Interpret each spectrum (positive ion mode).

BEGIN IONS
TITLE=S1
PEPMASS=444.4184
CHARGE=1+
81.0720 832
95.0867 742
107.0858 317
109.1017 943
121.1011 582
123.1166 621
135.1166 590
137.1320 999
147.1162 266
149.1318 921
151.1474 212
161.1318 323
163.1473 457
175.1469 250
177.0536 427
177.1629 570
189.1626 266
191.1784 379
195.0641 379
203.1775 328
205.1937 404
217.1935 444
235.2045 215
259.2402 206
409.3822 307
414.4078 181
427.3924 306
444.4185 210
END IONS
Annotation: C30H54NO+; most likely C30H50O as [M+NH4]+. No structure assigned. (p = 0.93). Retention time: 925 s.
Peak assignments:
  95.0867: C7H11+
  107.0858: C8H11+
  109.1017: C8H13+
  121.1011: C9H13+
  123.1166: C9H15+
  135.1166: C10H15+
  137.1320: C10H17+
  147.1162: C11H15+
  149.1318: C11H17+
  151.1474: C11H19+
  161.1318: C12H17+
  163.1473: C12H19+
  175.1469: C13H19+
  177.1629: C13H21+
  189.1626: C14H21+
  191.1784: C14H23+
  203.1775: C15H23+
  205.1937: C15H25+
  217.1935: C16H25+
  235.2045: C16H27O+
  259.2402: C19H31+
  409.3822: C30H49+
  414.4078: C29H52N+
  427.3924: C30H51O+
  444.4185: C30H54NO+ (precursor)
Candidates, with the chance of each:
  2,3-Oxidosqualene, CC(C)=CCCC(C)=CCCC(C)=CCCC=C(C)CCC=C(C)CCC1OC1(C)C as [M+NH4]+: 0.18
  C=CC(C)(O)CCC=C(C)CCC=C(C)CCC=C(C)CCC=C(C)CCC=C(C)C as [M+NH4]+: 0.04
  12-hydroxysqualene, CC(C)=CCCC(C)=CCCC(C)=CCC(O)C=C(C)CCC=C(C)CCC=C(C)C as [M+NH4]+: 0.03
  CC(C)=CCCC(C)(O)C1CCC2(C)C1CCC1C3(C)CCC(N)C(C)(C)C3CCC12C as [M+H]+: 0.03
  other: 0.72

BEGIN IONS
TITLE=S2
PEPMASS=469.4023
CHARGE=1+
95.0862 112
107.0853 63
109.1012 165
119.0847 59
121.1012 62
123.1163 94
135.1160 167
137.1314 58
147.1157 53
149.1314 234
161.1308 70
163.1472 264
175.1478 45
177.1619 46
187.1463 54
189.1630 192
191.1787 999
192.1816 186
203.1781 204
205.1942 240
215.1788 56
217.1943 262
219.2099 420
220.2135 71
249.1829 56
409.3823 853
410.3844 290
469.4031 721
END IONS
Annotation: Ion formula C32H53O2+; adduct and structure open. Likely class: Prenol lipids. (p = 1.00). Retention time: 891 s.
Peak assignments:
  95.0862: C7H11+
  107.0853: C8H11+
  109.1012: C8H13+
  119.0847: C9H11+
  121.1012: C9H13+
  123.1163: C9H15+
  135.1160: C10H15+
  137.1314: C10H17+
  147.1157: C11H15+
  149.1314: C11H17+
  161.1308: C12H17+
  163.1472: C12H19+
  175.1478: C13H19+
  177.1619: C13H21+
  187.1463: C14H19+
  189.1630: C14H21+
  191.1787: C14H23+
  203.1781: C15H23+
  205.1942: C15H25+
  215.1788: C16H23+
  217.1943: C16H25+
  219.2099: C16H27+
  249.1829: C16H25O2+
  409.3823: C30H49+
  469.4031: C32H53O2+ (precursor)

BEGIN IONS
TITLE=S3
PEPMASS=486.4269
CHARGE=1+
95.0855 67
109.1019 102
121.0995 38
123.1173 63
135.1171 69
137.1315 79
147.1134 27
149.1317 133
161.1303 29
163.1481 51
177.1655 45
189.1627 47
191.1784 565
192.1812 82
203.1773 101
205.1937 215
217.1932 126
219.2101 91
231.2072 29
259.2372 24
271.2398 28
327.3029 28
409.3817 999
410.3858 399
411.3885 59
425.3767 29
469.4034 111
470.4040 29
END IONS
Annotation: C32H56NO2+; most likely C32H52O2 as [M+NH4]+. No structure assigned. Likely class: Prenol lipids. (p = 0.93). Retention time: 890 s.
Peak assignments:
  95.0855: C7H11+
  109.1019: C8H13+
  123.1173: C9H15+
  135.1171: C10H15+
  137.1315: C10H17+
  149.1317: C11H17+
  163.1481: C12H19+
  177.1655: C13H21+
  189.1627: C14H21+
  191.1784: C14H23+
  203.1773: C15H23+
  205.1937: C15H25+
  217.1932: C16H25+
  219.2101: C16H27+
  409.3817: C30H49+
  469.4034: C32H53O2+
Candidates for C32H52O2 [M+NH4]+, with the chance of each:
  lupeol acetate, C=C(C)C1CCC2(C)CCC3(C)C(CCC4C5(C)CCC(OC(C)=O)C(C)(C)C5CCC43C)C12: 0.19
  taraxasterol acetate, C=C1CCC2(C)CCC3(C)C(CCC4C5(C)CCC(OC(C)=O)C(C)(C)C5CCC43C)C2C1C: 0.12
  Germanicol acetate, CC(=O)OC1CCC2(C)C(CCC3(C)C2CCC2C4=CC(C)(C)CCC4(C)CCC23C)C1(C)C: 0.09
  other: 0.60

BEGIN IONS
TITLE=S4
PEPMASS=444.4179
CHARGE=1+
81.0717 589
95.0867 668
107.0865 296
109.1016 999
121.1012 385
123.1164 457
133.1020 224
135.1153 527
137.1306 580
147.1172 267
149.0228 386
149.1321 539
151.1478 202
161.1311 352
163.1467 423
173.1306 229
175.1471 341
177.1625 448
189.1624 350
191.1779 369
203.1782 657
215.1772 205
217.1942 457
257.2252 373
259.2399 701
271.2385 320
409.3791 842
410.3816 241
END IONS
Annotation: C30H54NO+; most likely C30H50O as [M+NH4]+. No structure assigned. (p = 0.95). Retention time: 905 s.
Peak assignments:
  95.0867: C7H11+
  107.0865: C8H11+
  109.1016: C8H13+
  121.1012: C9H13+
  123.1164: C9H15+
  133.1020: C10H13+
  135.1153: C10H15+
  137.1306: C10H17+
  147.1172: C11H15+
  149.1321: C11H17+
  151.1478: C11H19+
  161.1311: C12H17+
  163.1467: C12H19+
  173.1306: C13H17+
  175.1471: C13H19+
  177.1625: C13H21+
  189.1624: C14H21+
  191.1779: C14H23+
  203.1782: C15H23+
  215.1772: C16H23+
  217.1942: C16H25+
  257.2252: C19H29+
  259.2399: C19H31+
  271.2385: C20H31+
  409.3791: C30H49+
Candidates, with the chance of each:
  2,3-Oxidosqualene, CC(C)=CCCC(C)=CCCC(C)=CCCC=C(C)CCC=C(C)CCC1OC1(C)C as [M+NH4]+: 0.18
  C=CC(C)(O)CCC=C(C)CCC=C(C)CCC=C(C)CCC=C(C)CCC=C(C)C as [M+NH4]+: 0.04
  12-hydroxysqualene, CC(C)=CCCC(C)=CCCC(C)=CCC(O)C=C(C)CCC=C(C)CCC=C(C)C as [M+NH4]+: 0.03
  CC(C)=CCCC(C)(O)C1CCC2(C)C1CCC1C3(C)CCC(N)C(C)(C)C3CCC12C as [M+H]+: 0.03
  other: 0.72

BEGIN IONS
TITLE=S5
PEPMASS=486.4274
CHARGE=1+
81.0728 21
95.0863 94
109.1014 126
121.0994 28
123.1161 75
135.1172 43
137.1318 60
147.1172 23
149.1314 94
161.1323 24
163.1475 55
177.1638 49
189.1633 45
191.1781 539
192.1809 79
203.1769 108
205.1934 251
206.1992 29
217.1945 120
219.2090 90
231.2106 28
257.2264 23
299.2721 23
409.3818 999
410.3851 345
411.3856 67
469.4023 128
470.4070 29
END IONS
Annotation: C32H56NO2+; most likely C32H52O2 as [M+NH4]+. No structure assigned. Likely class: Prenol lipids. (p = 0.92). Retention time: 892 s.
Peak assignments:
  95.0863: C7H11+
  109.1014: C8H13+
  123.1161: C9H15+
  135.1172: C10H15+
  137.1318: C10H17+
  149.1314: C11H17+
  163.1475: C12H19+
  177.1638: C13H21+
  189.1633: C14H21+
  191.1781: C14H23+
  203.1769: C15H23+
  205.1934: C15H25+
  217.1945: C16H25+
  219.2090: C16H27+
  409.3818: C30H49+
  469.4023: C32H53O2+
Candidates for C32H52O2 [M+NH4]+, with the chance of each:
  lupeol acetate, C=C(C)C1CCC2(C)CCC3(C)C(CCC4C5(C)CCC(OC(C)=O)C(C)(C)C5CCC43C)C12: 0.19
  taraxasterol acetate, C=C1CCC2(C)CCC3(C)C(CCC4C5(C)CCC(OC(C)=O)C(C)(C)C5CCC43C)C2C1C: 0.12
  Germanicol acetate, CC(=O)OC1CCC2(C)C(CCC3(C)C2CCC2C4=CC(C)(C)CCC4(C)CCC23C)C1(C)C: 0.09
  other: 0.60

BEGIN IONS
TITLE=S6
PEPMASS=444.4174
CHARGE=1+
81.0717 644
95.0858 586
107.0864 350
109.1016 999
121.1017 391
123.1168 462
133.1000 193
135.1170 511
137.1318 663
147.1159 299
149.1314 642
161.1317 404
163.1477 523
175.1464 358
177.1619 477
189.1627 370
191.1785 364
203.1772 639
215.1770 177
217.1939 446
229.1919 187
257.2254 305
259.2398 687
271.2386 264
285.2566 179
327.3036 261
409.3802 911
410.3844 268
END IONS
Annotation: C30H54NO+; most likely C30H50O as [M+NH4]+. No structure assigned. (p = 0.95). Retention time: 903 s.
Peak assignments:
  95.0858: C7H11+
  107.0864: C8H11+
  109.1016: C8H13+
  121.1017: C9H13+
  123.1168: C9H15+
  133.1000: C10H13+
  135.1170: C10H15+
  137.1318: C10H17+
  147.1159: C11H15+
  149.1314: C11H17+
  161.1317: C12H17+
  163.1477: C12H19+
  175.1464: C13H19+
  177.1619: C13H21+
  189.1627: C14H21+
  191.1785: C14H23+
  203.1772: C15H23+
  215.1770: C16H23+
  217.1939: C16H25+
  229.1919: C17H25+
  257.2254: C19H29+
  259.2398: C19H31+
  271.2386: C20H31+
  285.2566: C21H33+
  327.3036: C24H39+
  409.3802: C30H49+
Candidates, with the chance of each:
  2,3-Oxidosqualene, CC(C)=CCCC(C)=CCCC(C)=CCCC=C(C)CCC=C(C)CCC1OC1(C)C as [M+NH4]+: 0.18
  C=CC(C)(O)CCC=C(C)CCC=C(C)CCC=C(C)CCC=C(C)CCC=C(C)C as [M+NH4]+: 0.04
  12-hydroxysqualene, CC(C)=CCCC(C)=CCCC(C)=CCC(O)C=C(C)CCC=C(C)CCC=C(C)C as [M+NH4]+: 0.03
  CC(C)=CCCC(C)(O)C1CCC2(C)C1CCC1C3(C)CCC(N)C(C)(C)C3CCC12C as [M+H]+: 0.03
  other: 0.72

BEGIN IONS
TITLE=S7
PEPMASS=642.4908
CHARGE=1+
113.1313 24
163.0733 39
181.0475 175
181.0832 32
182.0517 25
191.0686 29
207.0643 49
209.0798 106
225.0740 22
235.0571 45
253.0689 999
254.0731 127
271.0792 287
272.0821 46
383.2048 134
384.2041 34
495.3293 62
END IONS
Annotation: C36H68NO8+; most likely C36H64O8 as [M+NH4]+. No structure assigned. (p = 0.95). Retention time: 899 s.
Peak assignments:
  181.0475: C9H9O4+
  207.0643: C11H11O4+
  209.0798: C11H13O4+
  235.0571: C12H11O5+
  253.0689: C12H13O6+
  271.0792: C12H15O7+

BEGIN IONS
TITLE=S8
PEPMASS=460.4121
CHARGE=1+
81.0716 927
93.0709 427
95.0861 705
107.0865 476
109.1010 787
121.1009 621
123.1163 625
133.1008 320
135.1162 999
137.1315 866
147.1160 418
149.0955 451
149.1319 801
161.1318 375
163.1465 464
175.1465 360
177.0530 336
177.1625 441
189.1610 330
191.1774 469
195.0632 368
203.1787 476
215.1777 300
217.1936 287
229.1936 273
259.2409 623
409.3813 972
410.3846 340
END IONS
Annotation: C30H54NO2+; most likely C30H50O2 as [M+NH4]+. No structure assigned. Likely class: Prenol lipids. (p = 0.96). Retention time: 924 s.
Peak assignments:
  81.0716: C6H9+
  93.0709: C7H9+
  95.0861: C7H11+
  107.0865: C8H11+
  109.1010: C8H13+
  121.1009: C9H13+
  123.1163: C9H15+
  133.1008: C10H13+
  135.1162: C10H15+
  137.1315: C10H17+
  147.1160: C11H15+
  149.0955: C10H13O+
  149.1319: C11H17+
  161.1318: C12H17+
  163.1465: C12H19+
  175.1465: C13H19+
  177.1625: C13H21+
  191.1774: C14H23+
  203.1787: C15H23+
  215.1777: C16H23+
  217.1936: C16H25+
  229.1936: C17H25+
  259.2409: C19H31+
Candidates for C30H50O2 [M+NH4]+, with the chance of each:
  CC(C)=CCCC(C)=CCCC(C)=CCCC=C(C)CCC=C(C)CC=CC(C)(C)OO: 0.10
  C=C(C)C(CCC(C)=CCCC(C)=CCCC=C(C)CCC=C(C)CCC=C(C)C)OO: 0.03
  C=C(CCC=C(C)CCC=C(C)C)C(CCC=C(C)CCC=C(C)CCC=C(C)C)OO: 0.03
  C=C(CCC=C(C)C)C(CCC(C)=CCCC=C(C)CCC=C(C)CCC=C(C)C)OO: 0.03
  other: 0.81

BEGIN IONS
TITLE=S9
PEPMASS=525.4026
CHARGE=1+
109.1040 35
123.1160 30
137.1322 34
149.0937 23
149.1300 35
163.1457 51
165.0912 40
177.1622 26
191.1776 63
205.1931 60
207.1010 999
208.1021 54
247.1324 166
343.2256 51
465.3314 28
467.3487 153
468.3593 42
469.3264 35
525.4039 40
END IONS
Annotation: Ion formula C33H53N2O3+; adduct and structure open. Another ion of the same compound would help confirm this. (p = 0.95). Retention time: 912 s.
Peak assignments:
  163.1457: C7H19N2O2+
  165.0912: C10H13O2+
  191.1776: C14H23+
  207.1010: C12H15O3+
  247.1324: C15H19O3+
  343.2256: C22H31O3+
  467.3487: C31H47O3+
  525.4039: C33H53N2O3+ (precursor)

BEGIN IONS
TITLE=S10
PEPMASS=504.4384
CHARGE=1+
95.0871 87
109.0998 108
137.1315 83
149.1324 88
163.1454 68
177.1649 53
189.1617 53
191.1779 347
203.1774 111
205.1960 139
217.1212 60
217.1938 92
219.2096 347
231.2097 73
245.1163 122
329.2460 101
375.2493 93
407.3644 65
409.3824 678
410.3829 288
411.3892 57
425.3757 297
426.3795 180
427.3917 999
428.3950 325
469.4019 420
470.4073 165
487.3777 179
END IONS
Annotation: C32H58NO3+; most likely C32H54O3 as [M+NH4]+. No structure assigned. (p = 0.98). Retention time: 904 s.
Peak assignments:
  95.0871: C7H11+
  109.0998: C8H13+
  137.1315: C10H17+
  149.1324: C11H17+
  177.1649: C13H21+
  189.1617: C14H21+
  191.1779: C14H23+
  203.1774: C15H23+
  205.1960: C15H25+
  217.1212: C14H17O2+
  217.1938: C16H25+
  219.2096: C16H27+
  231.2097: C17H27+
  407.3644: C30H47+
  409.3824: C30H49+
  425.3757: C30H49O+
  427.3917: C30H51O+
  469.4019: C32H53O2+

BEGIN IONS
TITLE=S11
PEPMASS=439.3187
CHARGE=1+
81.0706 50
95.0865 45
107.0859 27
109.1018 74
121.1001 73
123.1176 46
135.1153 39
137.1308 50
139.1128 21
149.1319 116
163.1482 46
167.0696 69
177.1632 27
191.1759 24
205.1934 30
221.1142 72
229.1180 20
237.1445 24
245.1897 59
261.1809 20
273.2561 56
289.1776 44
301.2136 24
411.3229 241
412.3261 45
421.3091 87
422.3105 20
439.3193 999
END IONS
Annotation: Ion formula C29H43O3+; adduct and structure open. (p = 1.00). Retention time: 887 s.
Peak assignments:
  81.0706: C6H9+
  95.0865: C7H11+
  107.0859: C8H11+
  109.1018: C8H13+
  121.1001: C9H13+
  123.1176: C9H15+
  135.1153: C10H15+
  137.1308: C10H17+
  139.1128: C9H15O+
  149.1319: C11H17+
  163.1482: C12H19+
  167.0696: C9H11O3+
  177.1632: C13H21+
  205.1934: C15H25+
  221.1142: C13H17O3+
  245.1897: C17H25O+
  273.2561: C20H33+
  289.1776: C18H25O3+
  301.2136: C20H29O2+
  411.3229: C28H43O2+
  421.3091: C29H41O2+
  439.3193: C29H43O3+ (precursor)
Candidates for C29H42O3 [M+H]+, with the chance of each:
  CC(C)=CCCC(C)=CCCC(C)=CCCC1(C)CCc2c(C=O)c(O)c(C)c(C)c2O1: 0.17
  CC(C)=CCCC(C)=CCCC(C)=CCCC1(C)CCc2c(C)c(OC=O)cc(C)c2O1: 0.03
  CC(C)=CCCC(C)=CCCC(C)=CCCC1(C)CCc2c(C)c(O)c(C=O)c(C)c2O1: 0.03
  other: 0.77

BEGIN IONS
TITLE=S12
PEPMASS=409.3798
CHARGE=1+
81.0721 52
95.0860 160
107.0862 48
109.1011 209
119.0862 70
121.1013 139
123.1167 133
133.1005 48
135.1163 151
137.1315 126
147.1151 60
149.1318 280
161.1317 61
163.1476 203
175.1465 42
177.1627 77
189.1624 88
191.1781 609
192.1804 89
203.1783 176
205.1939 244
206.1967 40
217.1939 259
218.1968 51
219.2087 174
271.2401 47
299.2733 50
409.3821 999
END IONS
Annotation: Ion formula C30H49+; adduct and structure open. (p = 1.00). Retention time: 890 s.
Peak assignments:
  95.0860: C7H11+
  107.0862: C8H11+
  109.1011: C8H13+
  119.0862: C9H11+
  121.1013: C9H13+
  123.1167: C9H15+
  133.1005: C10H13+
  135.1163: C10H15+
  137.1315: C10H17+
  147.1151: C11H15+
  149.1318: C11H17+
  161.1317: C12H17+
  163.1476: C12H19+
  175.1465: C13H19+
  177.1627: C13H21+
  189.1624: C14H21+
  191.1781: C14H23+
  203.1783: C15H23+
  205.1939: C15H25+
  217.1939: C16H25+
  219.2087: C16H27+
  271.2401: C20H31+
  299.2733: C22H35+
  409.3821: C30H49+ (precursor)

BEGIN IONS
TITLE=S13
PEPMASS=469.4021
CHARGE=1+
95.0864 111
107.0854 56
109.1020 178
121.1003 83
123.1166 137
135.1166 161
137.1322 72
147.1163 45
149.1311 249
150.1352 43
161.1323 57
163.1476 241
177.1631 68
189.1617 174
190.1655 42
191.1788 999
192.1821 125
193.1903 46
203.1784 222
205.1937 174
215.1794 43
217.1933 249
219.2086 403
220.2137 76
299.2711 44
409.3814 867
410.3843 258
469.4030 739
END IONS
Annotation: Ion formula C32H53O2+; adduct and structure open. Likely class: Prenol lipids. (p = 1.00). Retention time: 893 s.
Peak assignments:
  95.0864: C7H11+
  107.0854: C8H11+
  109.1020: C8H13+
  121.1003: C9H13+
  123.1166: C9H15+
  135.1166: C10H15+
  137.1322: C10H17+
  147.1163: C11H15+
  149.1311: C11H17+
  161.1323: C12H17+
  163.1476: C12H19+
  177.1631: C13H21+
  189.1617: C14H21+
  191.1788: C14H23+
  203.1784: C15H23+
  205.1937: C15H25+
  215.1794: C16H23+
  217.1933: C16H25+
  219.2086: C16H27+
  299.2711: C22H35+
  409.3814: C30H49+
  469.4030: C32H53O2+ (precursor)

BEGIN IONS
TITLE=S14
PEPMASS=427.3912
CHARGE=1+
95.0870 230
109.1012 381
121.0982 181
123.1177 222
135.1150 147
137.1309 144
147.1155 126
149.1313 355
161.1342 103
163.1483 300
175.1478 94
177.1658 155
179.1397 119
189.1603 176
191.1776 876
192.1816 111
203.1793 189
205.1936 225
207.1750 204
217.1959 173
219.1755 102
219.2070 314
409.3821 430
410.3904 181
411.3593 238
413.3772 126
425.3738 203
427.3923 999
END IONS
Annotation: Ion formula C30H51O+; adduct and structure open. Likely class: Prenol lipids. (p = 1.00). Retention time: 922 s.
Peak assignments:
  95.0870: C7H11+
  109.1012: C8H13+
  123.1177: C9H15+
  135.1150: C10H15+
  137.1309: C10H17+
  147.1155: C11H15+
  149.1313: C11H17+
  163.1483: C12H19+
  175.1478: C13H19+
  191.1776: C14H23+
  203.1793: C15H23+
  205.1936: C15H25+
  207.1750: C14H23O+
  217.1959: C16H25+
  219.1755: C15H23O+
  409.3821: C30H49+
  411.3593: C29H47O+
  413.3772: C29H49O+
  427.3923: C30H51O+ (precursor)

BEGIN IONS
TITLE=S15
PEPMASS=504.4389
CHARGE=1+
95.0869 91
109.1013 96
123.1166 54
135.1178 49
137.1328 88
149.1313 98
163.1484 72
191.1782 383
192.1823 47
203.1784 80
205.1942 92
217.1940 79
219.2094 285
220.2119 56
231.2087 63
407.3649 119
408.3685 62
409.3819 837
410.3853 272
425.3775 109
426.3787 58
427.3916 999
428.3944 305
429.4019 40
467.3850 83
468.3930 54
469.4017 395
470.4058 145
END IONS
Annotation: C32H58NO3+; most likely C32H54O3 as [M+NH4]+. No structure assigned. (p = 0.99). Retention time: 901 s.
Peak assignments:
  95.0869: C7H11+
  109.1013: C8H13+
  123.1166: C9H15+
  135.1178: C10H15+
  137.1328: C10H17+
  149.1313: C11H17+
  163.1484: C12H19+
  191.1782: C14H23+
  203.1784: C15H23+
  205.1942: C15H25+
  217.1940: C16H25+
  219.2094: C16H27+
  231.2087: C17H27+
  407.3649: C30H47+
  409.3819: C30H49+
  425.3775: C30H49O+
  427.3916: C30H51O+
  469.4017: C32H53O2+

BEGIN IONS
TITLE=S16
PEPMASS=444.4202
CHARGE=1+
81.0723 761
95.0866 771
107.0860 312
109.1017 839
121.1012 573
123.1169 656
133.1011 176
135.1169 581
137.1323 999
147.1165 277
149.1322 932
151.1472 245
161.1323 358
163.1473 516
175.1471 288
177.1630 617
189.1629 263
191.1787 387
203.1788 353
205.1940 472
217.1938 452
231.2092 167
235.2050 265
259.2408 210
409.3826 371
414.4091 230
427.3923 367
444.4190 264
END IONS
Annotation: Ion formula C30H54NO+; adduct and structure open. (p = 1.00). Retention time: 927 s.
Peak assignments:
  95.0866: C7H11+
  107.0860: C8H11+
  109.1017: C8H13+
  121.1012: C9H13+
  123.1169: C9H15+
  133.1011: C10H13+
  135.1169: C10H15+
  137.1323: C10H17+
  147.1165: C11H15+
  149.1322: C11H17+
  151.1472: C11H19+
  161.1323: C12H17+
  163.1473: C12H19+
  175.1471: C13H19+
  177.1630: C13H21+
  189.1629: C14H21+
  191.1787: C14H23+
  203.1788: C15H23+
  205.1940: C15H25+
  217.1938: C16H25+
  231.2092: C17H27+
  235.2050: C16H27O+
  259.2408: C19H31+
  409.3826: C30H49+
  414.4091: C29H52N+
  427.3923: C30H51O+
  444.4190: C30H54NO+ (precursor)

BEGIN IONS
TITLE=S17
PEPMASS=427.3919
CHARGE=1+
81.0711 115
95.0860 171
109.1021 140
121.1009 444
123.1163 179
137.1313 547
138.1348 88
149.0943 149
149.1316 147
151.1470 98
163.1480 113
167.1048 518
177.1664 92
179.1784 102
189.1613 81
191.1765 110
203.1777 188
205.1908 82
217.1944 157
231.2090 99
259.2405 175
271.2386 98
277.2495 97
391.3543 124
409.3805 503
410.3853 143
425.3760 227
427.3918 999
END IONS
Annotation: C30H51O+; most likely C30H50O as [M+H]+. No structure assigned. (p = 0.90). Retention time: 902 s.
Peak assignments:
  81.0711: C6H9+
  95.0860: C7H11+
  109.1021: C8H13+
  121.1009: C9H13+
  123.1163: C9H15+
  137.1313: C10H17+
  149.0943: C10H13O+
  149.1316: C11H17+
  151.1470: C11H19+
  163.1480: C12H19+
  179.1784: C13H23+
  189.1613: C14H21+
  203.1777: C15H23+
  217.1944: C16H25+
  231.2090: C17H27+
  259.2405: C19H31+
  271.2386: C20H31+
  277.2495: C19H33O+
  409.3805: C30H49+
  427.3918: C30H51O+ (precursor)

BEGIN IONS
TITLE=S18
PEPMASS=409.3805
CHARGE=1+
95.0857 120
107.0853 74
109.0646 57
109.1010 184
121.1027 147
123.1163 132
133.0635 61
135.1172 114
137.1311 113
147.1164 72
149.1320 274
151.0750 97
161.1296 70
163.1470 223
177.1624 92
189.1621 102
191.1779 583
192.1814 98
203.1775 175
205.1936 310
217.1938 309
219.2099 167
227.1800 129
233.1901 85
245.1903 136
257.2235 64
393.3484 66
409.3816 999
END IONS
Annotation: Ion formula C30H49+; adduct and structure open. (p = 1.00). Retention time: 893 s.
Peak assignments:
  95.0857: C7H11+
  107.0853: C8H11+
  109.1010: C8H13+
  121.1027: C9H13+
  123.1163: C9H15+
  135.1172: C10H15+
  137.1311: C10H17+
  147.1164: C11H15+
  149.1320: C11H17+
  163.1470: C12H19+
  177.1624: C13H21+
  189.1621: C14H21+
  191.1779: C14H23+
  203.1775: C15H23+
  205.1936: C15H25+
  217.1938: C16H25+
  219.2099: C16H27+
  227.1800: C17H23+
  257.2235: C19H29+
  393.3484: C29H45+
  409.3816: C30H49+ (precursor)

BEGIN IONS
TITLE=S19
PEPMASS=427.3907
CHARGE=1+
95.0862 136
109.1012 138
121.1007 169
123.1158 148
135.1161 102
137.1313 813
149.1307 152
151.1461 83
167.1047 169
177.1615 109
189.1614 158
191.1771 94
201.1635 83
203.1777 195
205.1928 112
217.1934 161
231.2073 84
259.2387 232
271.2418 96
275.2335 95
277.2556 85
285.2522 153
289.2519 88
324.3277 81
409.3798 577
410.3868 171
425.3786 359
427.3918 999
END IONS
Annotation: Ion formula C30H51O+; adduct and structure open. Likely class: Prenol lipids. (p = 1.00). Retention time: 903 s.
Peak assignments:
  95.0862: C7H11+
  109.1012: C8H13+
  121.1007: C9H13+
  123.1158: C9H15+
  135.1161: C10H15+
  137.1313: C10H17+
  149.1307: C11H17+
  151.1461: C11H19+
  177.1615: C13H21+
  189.1614: C14H21+
  191.1771: C14H23+
  201.1635: C15H21+
  203.1777: C15H23+
  205.1928: C15H25+
  217.1934: C16H25+
  259.2387: C19H31+
  271.2418: C20H31+
  275.2335: C19H31O+
  289.2519: C20H33O+
  409.3798: C30H49+
  427.3918: C30H51O+ (precursor)

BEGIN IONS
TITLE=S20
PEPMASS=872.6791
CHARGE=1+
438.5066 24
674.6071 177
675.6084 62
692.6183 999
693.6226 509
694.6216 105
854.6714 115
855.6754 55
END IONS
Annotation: [M+H]+ of HexCer 43:2;O5, C49H93NO11. (p = 0.91). Retention time: 894 s.
Peak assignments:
  674.6071: C43H80NO4+
  692.6183: C43H82NO5+
  693.6226: C47H81O3+
  854.6714: C49H92NO10+

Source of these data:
Source: Euphorbia milii
Instrument: Maxis II q-TOF
Preparation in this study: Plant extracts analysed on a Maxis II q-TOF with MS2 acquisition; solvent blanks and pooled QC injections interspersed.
Sample metadata: material: stem
Data set: Various plant parts
